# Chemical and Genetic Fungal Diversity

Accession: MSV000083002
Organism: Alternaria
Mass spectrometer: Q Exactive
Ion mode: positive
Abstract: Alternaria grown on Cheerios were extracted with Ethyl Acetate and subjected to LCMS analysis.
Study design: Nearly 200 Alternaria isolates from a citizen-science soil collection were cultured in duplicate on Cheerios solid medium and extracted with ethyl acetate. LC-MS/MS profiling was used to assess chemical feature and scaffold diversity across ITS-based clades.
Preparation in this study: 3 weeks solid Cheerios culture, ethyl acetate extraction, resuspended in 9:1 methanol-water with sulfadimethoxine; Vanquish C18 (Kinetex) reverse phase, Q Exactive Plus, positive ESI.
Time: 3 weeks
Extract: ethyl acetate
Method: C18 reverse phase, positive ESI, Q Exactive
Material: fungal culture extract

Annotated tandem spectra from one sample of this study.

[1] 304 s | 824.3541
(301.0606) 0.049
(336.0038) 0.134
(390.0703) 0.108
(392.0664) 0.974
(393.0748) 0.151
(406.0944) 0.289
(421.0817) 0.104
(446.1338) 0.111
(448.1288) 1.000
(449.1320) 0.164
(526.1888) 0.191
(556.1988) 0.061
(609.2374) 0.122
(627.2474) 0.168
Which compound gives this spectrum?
Unknown.

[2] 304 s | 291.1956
(79.0543) 0.131 "C6H7+"
(81.0699) 0.362 "C6H9+"
(97.1012) 0.137 "C7H13+"
(107.0856) 0.126 "C8H11+"
(117.0699) 0.123 "C9H9+"
(119.0856) 0.390 "C9H11+"
(125.0962) 0.154 "C8H13O+"
(131.0856) 0.138 "C10H11+"
(135.0804) 0.119 "C9H11O+"
(145.1012) 0.256 "C11H13+"
(147.0804) 0.314 "C10H11O+"
(249.1485) 0.149
(273.1850) 0.532 "C18H25O2+ (loss of H2O)"
(291.1956) 1.000 "C18H27O3+ (precursor)"
What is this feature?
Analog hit: FA 18:2;O3 | [M+H-2H2O]+ | delta -2.0157 | -H2. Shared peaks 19, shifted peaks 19. Ion formula C18H27O3+. The scaffold is a hypothesis.

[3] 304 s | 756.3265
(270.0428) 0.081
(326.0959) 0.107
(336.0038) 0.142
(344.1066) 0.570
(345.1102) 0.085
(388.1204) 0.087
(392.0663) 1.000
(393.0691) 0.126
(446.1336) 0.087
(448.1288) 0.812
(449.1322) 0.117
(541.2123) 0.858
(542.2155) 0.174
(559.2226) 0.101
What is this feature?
Not annotated.

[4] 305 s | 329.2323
(67.0544) 0.234 "C5H7+"
(81.0699) 0.539 "C6H9+"
(95.0856) 0.253 "C7H11+"
(109.1013) 0.258 "C8H13+"
(119.0856) 0.433 "C9H11+"
(121.1012) 0.998
(135.1169) 0.482 "C10H15+"
(145.1013) 0.585 "C11H13+"
(147.1168) 0.248 "C11H15+"
(163.1118) 0.903 "C11H15O+"
(181.1224) 1.000 "C11H17O2+"
(189.1639) 0.304
(275.2013) 0.318 "C18H27O2+ (loss of 3 H2O)"
(311.1973) 0.272
Identity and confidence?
Composition C18H33O5+; not identified further.

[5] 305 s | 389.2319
(81.0699) 0.272 "C6H9+"
(107.0856) 0.300 "C8H11+"
(109.1012) 0.401 "C8H13+"
(119.0856) 0.605 "C9H11+"
(123.0441) 0.361 "C7H7O2+"
(133.1013) 0.539 "C10H13+"
(147.1169) 0.404 "C11H15+"
(189.1638) 0.520 "C14H21+"
(241.1224) 0.278 "C16H17O2+"
(249.1850) 1.000 "C16H25O2+"
(311.2004) 0.261 "C21H27O2+ (loss of C2H6O3)"
(329.1720) 0.255
(371.2219) 0.291 "C23H31O4+ (loss of H2O)"
(389.2320) 0.615 "C23H33O5+ (precursor)"
Which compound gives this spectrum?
Composition C23H33O5+; not identified further.

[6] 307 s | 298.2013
(81.0700) 0.111 "C6H9+"
(95.0856) 0.138 "C7H11+"
(119.0856) 0.179 "C9H11+"
(139.0754) 0.311 "C8H11O2+"
(153.0910) 0.250 "C9H13O2+"
(165.0910) 0.245 "C10H13O2+"
(175.1482) 0.534 "C13H19+"
(199.1482) 0.111 "C15H19+ (loss of CH9NO4)"
(217.1588) 0.355 "C15H21O+ (loss of CH7NO3)"
(227.1432) 0.113 "C16H19O+ (loss of H9NO3)"
(235.1693) 0.995 "C15H23O2+ (loss of CH5NO2)"
(245.1537) 0.944 "C16H21O2+ (loss of 2 H2O + NH3)"
(263.1643) 0.899 "C16H23O3+ (loss of H2O + NH3)"
(281.1748) 1.000 "C16H25O4+ (loss of NH3)"
Identity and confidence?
C16H28NO4+; most likely C16H24O4 as [M+NH4]+. No structure assigned.

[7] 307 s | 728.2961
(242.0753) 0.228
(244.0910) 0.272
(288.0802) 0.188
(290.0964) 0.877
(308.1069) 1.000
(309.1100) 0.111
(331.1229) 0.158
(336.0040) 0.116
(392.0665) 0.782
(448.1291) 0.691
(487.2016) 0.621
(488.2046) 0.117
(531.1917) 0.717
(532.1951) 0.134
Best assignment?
No confident match or formula.

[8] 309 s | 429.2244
(85.0285) 0.048 "C4H5O2+"
(119.0856) 0.033 "C9H11+"
(214.1076) 0.031
(221.1537) 0.132 "C14H21O2+"
(222.1571) 0.032
(229.1585) 0.036 "C16H21O+"
(271.1671) 0.095 "C16H24NaO2+"
(289.1776) 0.431 "C16H26NaO3+"
(290.1808) 0.044
(343.1903) 0.044 "C21H27O4+ (loss of C2H7NaO2)"
(361.2009) 0.032 "C21H29O5+ (loss of C2H5NaO)"
(379.2113) 0.028 "C21H31O6+ (loss of C2H3Na)"
(412.2853) 0.029
(429.2246) 1.000 "C23H34NaO6+ (precursor)"
Best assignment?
C23H34NaO6+; most likely C23H34O6 as [M+Na]+. No structure assigned.

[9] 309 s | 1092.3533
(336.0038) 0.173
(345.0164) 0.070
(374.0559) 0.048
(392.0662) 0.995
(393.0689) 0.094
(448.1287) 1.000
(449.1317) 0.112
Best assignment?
Unassigned.

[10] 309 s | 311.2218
(67.0544) 0.228 "C5H7+"
(81.0700) 1.000 "C6H9+"
(93.0699) 0.237 "C7H9+"
(95.0856) 0.336 "C7H11+"
(97.1012) 0.252 "C7H13+"
(99.0805) 0.925 "C6H11O+"
(107.0856) 0.400 "C8H11+"
(121.1013) 0.260
(125.0961) 0.367 "C8H13O+"
(133.1013) 0.229 "C10H13+"
(149.0962) 0.318 "C10H13O+"
(189.1123) 0.248 "C9H17O4+"
(275.2008) 0.939 "C18H27O2+ (loss of 2 H2O)"
(293.2124) 0.620
Which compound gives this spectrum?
Composition C18H31O4+; not identified further.

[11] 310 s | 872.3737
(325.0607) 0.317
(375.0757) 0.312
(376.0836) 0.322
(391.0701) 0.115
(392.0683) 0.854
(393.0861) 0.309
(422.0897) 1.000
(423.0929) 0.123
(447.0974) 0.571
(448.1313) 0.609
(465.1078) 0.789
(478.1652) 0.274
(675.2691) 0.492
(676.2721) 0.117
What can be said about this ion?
Not annotated.

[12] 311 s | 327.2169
(67.0544) 0.166 "C5H7+"
(79.0543) 0.190 "C6H7+"
(81.0699) 0.212 "C6H9+"
(83.0855) 0.235 "C6H11+"
(93.0699) 0.297 "C7H9+"
(97.1012) 0.385 "C7H13+"
(107.0856) 0.259 "C8H11+"
(119.0856) 0.268 "C9H11+"
(121.1012) 1.000
(125.0961) 0.523 "C8H13O+"
(189.1122) 0.541
(273.1852) 0.480 "C18H25O2+ (loss of 3 H2O)"
(291.1966) 0.410 "C18H27O3+ (loss of 2 H2O)"
(309.2102) 0.390
What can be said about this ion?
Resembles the [M+H-H2O]+ spectrum of FA 18:2;O3 (m/z 311.2217); the precursor differs by +O. 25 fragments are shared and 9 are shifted. That gives C18H31O5+. Treat the relationship as a lead only.

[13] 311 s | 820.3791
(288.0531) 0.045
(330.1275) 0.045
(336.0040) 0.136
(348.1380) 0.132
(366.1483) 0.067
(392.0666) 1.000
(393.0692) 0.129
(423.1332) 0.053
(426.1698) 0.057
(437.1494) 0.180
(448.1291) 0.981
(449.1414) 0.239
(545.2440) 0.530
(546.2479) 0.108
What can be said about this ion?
Unassigned.

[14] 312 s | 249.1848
(81.0713) 0.317
(93.0713) 0.286
(95.0869) 0.284
(107.0869) 0.299
(109.1012) 0.397 "C8H13+"
(119.0856) 0.418 "C9H11+"
(121.1013) 0.320
(133.1013) 0.451 "C10H13+"
(147.1170) 0.271 "C11H15+"
(189.1640) 0.941 "C14H21+ (loss of C2H4O2)"
(213.1277) 0.308
(231.1383) 0.579
(231.1737) 0.253 "C16H23O+ (loss of H2O)"
(249.1840) 1.000 "C16H25O2+ (precursor)"
Annotation?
Composition C16H25O2+; not identified further.

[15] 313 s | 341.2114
(81.0699) 0.196 "C6H9+"
(95.0855) 0.175 "C7H11+"
(97.0648) 0.225 "C6H9O+"
(107.0492) 0.169 "C7H7O+"
(107.0855) 0.189 "C8H11+"
(109.1012) 0.249 "C8H13+"
(132.0444) 0.219
(135.0441) 0.326 "C8H7O2+"
(135.1168) 0.163 "C10H15+"
(150.0549) 0.333
(151.0390) 0.343 "C8H7O3+"
(203.1067) 0.182 "C13H15O2+"
(323.2000) 0.147 "C22H27O2+ (loss of H2O)"
(341.2109) 1.000 "C22H29O3+ (precursor)"
Which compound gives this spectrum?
Composition C22H29O3+; not identified further.

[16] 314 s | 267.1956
(81.0700) 0.838 "C6H9+"
(85.0648) 0.809 "C5H9O+"
(93.0700) 0.434 "C7H9+"
(95.0856) 0.306 "C7H11+"
(99.0805) 0.285 "C6H11O+"
(107.0856) 0.284 "C8H11+"
(109.1013) 0.356 "C8H13+"
(119.0856) 0.377 "C9H11+"
(139.0755) 1.000 "C8H11O2+"
(153.0911) 0.235 "C9H13O2+"
(175.1119) 0.226
(189.1639) 0.370 "C14H21+ (loss of C2H6O3)"
(231.1745) 0.234 "C16H23O+ (loss of 2 H2O)"
(249.1851) 0.388 "C16H25O2+ (loss of H2O)"
Identity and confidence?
Composition C16H27O3+; not identified further.

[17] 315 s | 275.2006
(81.0699) 0.136 "C6H9+"
(95.0855) 0.135 "C7H11+"
(105.0699) 0.122 "C8H9+"
(107.0855) 0.090 "C8H11+"
(119.0856) 0.127 "C9H11+"
(121.1012) 0.099
(133.1012) 0.163 "C10H13+"
(145.1012) 0.087 "C11H13+"
(147.1169) 0.175 "C11H15+"
(149.0961) 0.092 "C10H13O+"
(161.1325) 0.086 "C12H17+"
(235.1693) 0.126 "C15H23O2+ (loss of C3H4)"
(257.1901) 0.109 "C18H25O+ (loss of H2O)"
(275.2006) 1.000 "C18H27O2+ (precursor)"
What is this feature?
Composition C18H27O2+; not identified further.

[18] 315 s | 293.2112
(67.0544) 0.225 "C5H7+"
(81.0699) 0.347 "C6H9+"
(93.0699) 0.312 "C7H9+"
(95.0855) 0.296 "C7H11+"
(105.0700) 0.221 "C8H9+"
(107.0856) 0.392 "C8H11+"
(119.0856) 0.225 "C9H11+"
(121.1012) 0.315
(133.1012) 0.297 "C10H13+"
(145.1012) 0.212 "C11H13+"
(147.1169) 0.233 "C11H15+"
(149.0962) 0.306 "C10H13O+"
(275.2007) 1.000 "C18H27O2+ (loss of H2O)"
(293.2127) 0.645 "C18H29O3+ (precursor)"
What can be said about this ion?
Composition C18H29O3+; not identified further.

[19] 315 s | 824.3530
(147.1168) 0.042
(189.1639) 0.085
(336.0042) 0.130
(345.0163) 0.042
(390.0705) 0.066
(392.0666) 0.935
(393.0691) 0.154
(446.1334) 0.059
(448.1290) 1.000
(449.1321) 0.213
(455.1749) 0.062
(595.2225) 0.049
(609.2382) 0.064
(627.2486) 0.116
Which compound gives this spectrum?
No annotation.

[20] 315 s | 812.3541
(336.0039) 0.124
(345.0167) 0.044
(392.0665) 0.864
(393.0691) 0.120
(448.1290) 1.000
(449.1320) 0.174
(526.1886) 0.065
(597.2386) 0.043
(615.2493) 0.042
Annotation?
Unassigned.

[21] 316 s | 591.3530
(85.0285) 0.081 "C4H5O2+"
(85.0649) 0.043 "C5H9O+"
(113.0598) 0.055 "C6H9O2+"
(145.1013) 0.046 "C11H13+"
(269.1902) 1.000 "C19H25O+"
(270.1936) 0.105
(353.2477) 0.130 "C24H33O2+"
(411.2895) 0.422 "C27H39O3+"
(412.2928) 0.067
(429.2999) 0.295 "C27H41O4+"
(430.3033) 0.046
What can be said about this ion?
C33H51O9+; most likely C33H50O9 as [M+H]+. No structure assigned.

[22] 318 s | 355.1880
(163.0366) 0.095 "C7H8NaO3+"
(215.1407) 0.789 "C13H20NaO+"
(216.1441) 0.062
(294.2063) 0.032
(355.1879) 1.000 "C20H28NaO4+ (precursor)"
Identity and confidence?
C20H28NaO4+; most likely C20H28O4 as [M+Na]+. No structure assigned.

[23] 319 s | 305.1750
(81.0699) 0.050 "C6H9+"
(93.0700) 0.042 "C7H9+"
(113.0597) 0.097 "C6H9O2+"
(133.1012) 0.057 "C10H13+"
(135.1169) 0.055 "C10H15+"
(137.0598) 0.042 "C8H9O2+"
(139.0390) 0.061 "C7H7O3+"
(147.1169) 0.051 "C11H15+"
(165.0547) 0.426 "C9H9O3+"
(205.0861) 0.049 "C12H13O3+"
(231.1015) 0.064 "C14H15O3+ (loss of C4H10O)"
(232.1092) 0.076
(287.1642) 1.000 "C18H23O3+ (loss of H2O)"
(288.1676) 0.115
What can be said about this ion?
Composition C18H25O4+; not identified further.

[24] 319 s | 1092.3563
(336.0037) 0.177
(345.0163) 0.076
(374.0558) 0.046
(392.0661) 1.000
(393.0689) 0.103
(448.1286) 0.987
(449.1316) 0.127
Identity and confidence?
Not annotated.

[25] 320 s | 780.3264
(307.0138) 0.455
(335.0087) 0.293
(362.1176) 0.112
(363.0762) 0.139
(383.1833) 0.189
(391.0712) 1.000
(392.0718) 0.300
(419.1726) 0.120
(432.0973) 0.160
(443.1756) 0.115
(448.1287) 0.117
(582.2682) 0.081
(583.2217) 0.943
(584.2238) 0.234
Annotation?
Unassigned.

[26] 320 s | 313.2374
(67.0544) 0.299 "C5H7+"
(81.0699) 0.323 "C6H9+"
(93.0699) 0.236 "C7H9+"
(95.0856) 0.283 "C7H11+"
(107.0856) 0.406 "C8H11+"
(109.1012) 0.366 "C8H13+"
(121.1012) 0.270
(125.0962) 0.237 "C8H13O+"
(133.1013) 0.142 "C10H13+"
(135.1169) 0.418 "C10H15+"
(149.1325) 0.220 "C11H17+"
(259.2057) 0.258 "C18H27O+ (loss of 3 H2O)"
(277.2163) 1.000 "C18H29O2+ (loss of 2 H2O)"
(295.2281) 0.254
Annotation?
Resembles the [M+H-H2O]+ spectrum of FA 18:2;O3 (m/z 311.2217); the precursor differs by +H2. (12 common, 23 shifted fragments) Ion formula C18H33O4+. Probably two more hydrogens (a reduced form); the site is not known. The link is tentative.

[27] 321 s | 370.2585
(81.0699) 0.430 "C6H9+"
(93.0699) 0.531 "C7H9+"
(95.0856) 0.477 "C7H11+"
(107.0855) 0.444 "C8H11+"
(109.1012) 0.316 "C8H13+"
(119.0856) 0.353 "C9H11+"
(121.1012) 1.000
(133.1012) 0.510 "C10H13+"
(147.1169) 0.549 "C11H15+"
(161.1326) 0.451 "C12H17+"
(190.0630) 0.697 "C11H10O3+•"
(193.1225) 0.290 "C12H17O2+"
(275.2006) 0.731 "C18H27O2+ (loss of C2H9NO3)"
(370.2578) 0.290 "C20H36NO5+ (precursor)"
Which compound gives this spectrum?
C20H36NO5+; most likely C20H32O5 as [M+NH4]+. No structure assigned.

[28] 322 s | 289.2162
(81.0699) 0.163 "C6H9+"
(95.0856) 0.204 "C7H11+"
(105.0699) 0.143 "C8H9+"
(106.0863) 0.227
(119.0856) 0.201 "C9H11+"
(121.1012) 0.140
(133.1013) 0.245 "C10H13+"
(147.1169) 0.241 "C11H15+"
(159.0805) 0.186 "C11H11O+"
(215.1794) 0.194 "C16H23+ (loss of C3H6O2)"
(239.1795) 0.173 "C18H23+ (loss of CH6O2)"
(257.1901) 0.234 "C18H25O+ (loss of CH4O)"
(271.1694) 0.144
(289.2162) 1.000 "C19H29O2+ (precursor)"
Annotation?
Composition C19H29O2+; not identified further.

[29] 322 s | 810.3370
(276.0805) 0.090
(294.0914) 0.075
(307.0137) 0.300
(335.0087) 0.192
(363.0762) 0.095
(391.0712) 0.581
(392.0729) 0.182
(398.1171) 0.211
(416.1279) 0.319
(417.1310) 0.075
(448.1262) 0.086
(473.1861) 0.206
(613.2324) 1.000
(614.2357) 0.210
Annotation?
No annotation.

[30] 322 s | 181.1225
(67.0544) 0.125 "C5H7+"
(79.0543) 0.173 "C6H7+"
(81.0699) 0.429 "C6H9+"
(93.0699) 0.275 "C7H9+ (loss of C4H8O2)"
(107.0856) 0.165 "C8H11+ (loss of C3H6O2)"
(119.0856) 0.121 "C9H11+ (loss of C2H6O2)"
(121.0650) 0.071 "C8H9O+ (loss of C3H8O)"
(121.1012) 1.000
(135.0807) 0.070 "C9H11O+ (loss of C2H6O)"
(135.1169) 0.340 "C10H15+ (loss of CH2O2)"
(145.1012) 0.247 "C11H13+ (loss of 2 H2O)"
(163.0754) 0.098
(163.1117) 0.348 "C11H15O+ (loss of H2O)"
(181.1223) 0.152 "C11H17O2+ (precursor)"
What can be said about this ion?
C11H17O2+; most likely C11H16O2 as [M+H]+. No structure assigned.

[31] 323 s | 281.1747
(69.0700) 0.570 "C5H9+"
(81.0699) 0.812 "C6H9+"
(95.0855) 0.673 "C7H11+"
(107.0856) 0.622 "C8H11+"
(109.1012) 1.000 "C8H13+"
(113.0961) 0.708 "C7H13O+"
(119.0856) 0.573 "C9H11+"
(141.0547) 0.981 "C7H9O3+"
(168.1019) 0.793
(211.1119) 0.772 "C15H15O+ (loss of CH10O3)"
(225.1275) 0.868
(226.9513) 0.708
(235.1693) 0.582 "C15H23O2+ (loss of CH2O2)"
(245.1537) 0.770 "C16H21O2+ (loss of 2 H2O)"
Best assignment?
Composition C16H25O4+; not identified further.

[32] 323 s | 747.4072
(163.0365) 0.072 "C7H8NaO3+"
(245.1512) 0.245 "C14H22NaO2+"
(385.1982) 1.000 "C21H30NaO5+"
(386.2017) 0.130
Best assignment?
Composition C42H60NaO10+; not identified further.

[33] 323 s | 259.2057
(57.0702) 0.062 "C4H9+"
(105.0699) 0.266 "C8H9+"
(131.0855) 0.106 "C10H11+"
(133.1011) 0.062 "C10H13+"
(145.1012) 0.073 "C11H13+"
(157.1012) 0.094 "C12H13+"
(159.1168) 0.070 "C12H15+"
(161.1324) 0.164 "C12H17+ (loss of C6H10O)"
(171.1167) 0.119 "C13H15+ (loss of C5H12O)"
(175.1481) 0.166 "C13H19+ (loss of C5H8O)"
(185.1326) 0.070 "C14H17+ (loss of C4H10O)"
(215.1795) 0.094 "C16H23+ (loss of C2H4O)"
(241.1950) 0.422 "C18H25+ (loss of H2O)"
(259.2055) 1.000 "C18H27O+ (precursor)"
What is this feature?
Composition C18H27O+; not identified further.
